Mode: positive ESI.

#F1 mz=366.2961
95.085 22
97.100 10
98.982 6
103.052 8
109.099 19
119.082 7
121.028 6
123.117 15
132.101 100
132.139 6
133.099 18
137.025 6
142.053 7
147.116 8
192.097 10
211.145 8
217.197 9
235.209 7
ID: Ion formula C22H40NO3+; adduct and structure open. (p = 0.91). RT 11.3 min.
Fragment ions: 95.085 C7H11+ | 97.100 C7H13+ | 103.052 C8H7+ | 109.099 C8H13+ | 121.028 C7H5O2+ | 123.117 C9H15+ | 132.101 C6H14NO2+ | 132.139 C7H18NO+ | 133.099 C10H13+ | 147.116 C11H15+

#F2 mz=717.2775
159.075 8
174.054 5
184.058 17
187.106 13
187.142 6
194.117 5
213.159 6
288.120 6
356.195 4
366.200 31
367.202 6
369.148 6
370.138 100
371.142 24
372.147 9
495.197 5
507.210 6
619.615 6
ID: C34H42N6NaO10+; most likely C17H21N3O5 as [2M+Na]+. No structure assigned. This ion alone may not settle the call. (p = 0.90). RT 4.8 min.
Fragment ions: 174.054 C10H8NO2+ | 187.142 C9H19N2O2+ | 194.117 C11H16NO2+

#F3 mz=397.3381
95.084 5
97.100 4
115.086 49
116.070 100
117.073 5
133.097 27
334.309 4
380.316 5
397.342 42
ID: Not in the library, but it fragments like FA 19:2 amide of ornithine offset by -12.0000 = -C. So [M+H]+ of C23H44N2O3. RT 10.3 min.
Fragment ions: 95.084 C7H11+ | 97.100 C7H13+ | 115.086 C5H11N2O+ | 116.070 C5H10NO2+ | 133.097 C5H13N2O2+ | 334.309 C22H40NO+ loss of CH5NO2 | 380.316 C23H42NO3+ loss of NH3 | 397.342 C23H45N2O3+ (precursor)

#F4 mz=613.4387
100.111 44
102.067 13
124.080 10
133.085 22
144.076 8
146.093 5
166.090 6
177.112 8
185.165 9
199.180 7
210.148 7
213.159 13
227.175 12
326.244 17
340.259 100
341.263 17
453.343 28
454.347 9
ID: C34H57N6O4+; most likely C34H56N6O4 as [M+H]+. No structure assigned. (p = 0.96). RT 7.5 min.
Structure candidates for C34H56N6O4 [M+H]+, most likely first: 0.15 CC(C)C(NC(=O)C(C(C)C)N(C)C)C(=O)N(C)C(C(=O)N(C)C(C(=O)NCCc1c[nH]c2ccccc12)C(C)C)C(C)C (in silico) | 0.85 none of these
Fragment ions: 100.111 C6H14N+ | 144.076 C5H10N3O2+ | 185.165 C10H21N2O+ | 199.180 C11H23N2O+ | 210.148 C12H20NO2+ | 213.159 C11H21N2O2+

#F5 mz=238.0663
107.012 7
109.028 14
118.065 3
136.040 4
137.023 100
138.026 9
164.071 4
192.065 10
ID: C11H12NO5+; most likely C11H11NO5 as [M+H]+. No structure assigned. Likely class: Carboxylic acids and derivatives. (p = 0.98). RT 4.9 min.
Structure candidates for C11H11NO5 [M+H]+, most likely first: 0.19 CC1OC(c2cccc(O)c2O)=NC1C(=O)O | 0.81 none of these
Fragment ions: 109.028 C6H5O2+ | 136.040 C7H6NO2+ | 137.023 C7H5O3+ | 164.071 C9H10NO2+ loss of C2H2O3 | 192.065 C10H10NO3+ loss of CH2O2

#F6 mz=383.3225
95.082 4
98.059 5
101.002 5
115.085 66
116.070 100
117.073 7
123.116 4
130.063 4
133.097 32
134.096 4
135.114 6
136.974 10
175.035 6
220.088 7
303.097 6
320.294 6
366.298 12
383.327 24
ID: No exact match. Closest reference: FA 22:2 amide of ornithine ([M+H]+ 451.3894), shifted by -68.0626 (-C5H8). Ion C22H43N2O3+, neutral C22H42N2O3. Treat the relationship as a lead only. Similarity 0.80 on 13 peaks. RT 9.9 min.
Fragment ions: 98.059 C5H8NO+ | 115.085 C5H11N2O+ | 116.070 C5H10NO2+ | 123.116 C9H15+ | 133.097 C5H13N2O2+ | 134.096 C9H12N+ | 135.114 C5H15N2O2+ | 320.294 C21H38NO+ loss of CH5NO2 | 366.298 C22H40NO3+ loss of NH3 | 383.327 C22H43N2O3+ (precursor)

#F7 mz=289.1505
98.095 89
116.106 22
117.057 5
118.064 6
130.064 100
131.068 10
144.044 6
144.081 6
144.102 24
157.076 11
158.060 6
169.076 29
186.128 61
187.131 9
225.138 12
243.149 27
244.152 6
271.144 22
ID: C16H21N2O3+; most likely C16H20N2O3 as [M+H]+. No structure assigned. Likely class: Carboxylic acids and derivatives. (p = 0.95). RT 5.2 min.
Fragment ions: 98.095 C6H12N+ | 116.106 C6H14NO+ | 118.064 C8H8N+ | 130.064 C9H8N+ | 144.044 C9H6NO+ | 144.081 C10H10N+ | 144.102 C7H14NO2+ | 157.076 C10H9N2+ | 158.060 C10H8NO+ | 169.076 C11H9N2+ | 186.128 C13H16N+ | 225.138 C15H17N2+ loss of CH2O2 + H2O | 243.149 C15H19N2O+ loss of CH2O2 | 271.144 C16H19N2O2+ loss of H2O

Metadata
Organism: Photorhabdus or Xenorhabdus
Mass spectrometer: impact
Preparation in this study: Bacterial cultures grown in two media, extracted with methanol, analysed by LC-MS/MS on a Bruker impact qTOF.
Extract: methanol
Method: Bruker impact qTOF LC-MS/MS
Material: bacterial culture extract
Study: PhotoXeno Thai screen
MassIVE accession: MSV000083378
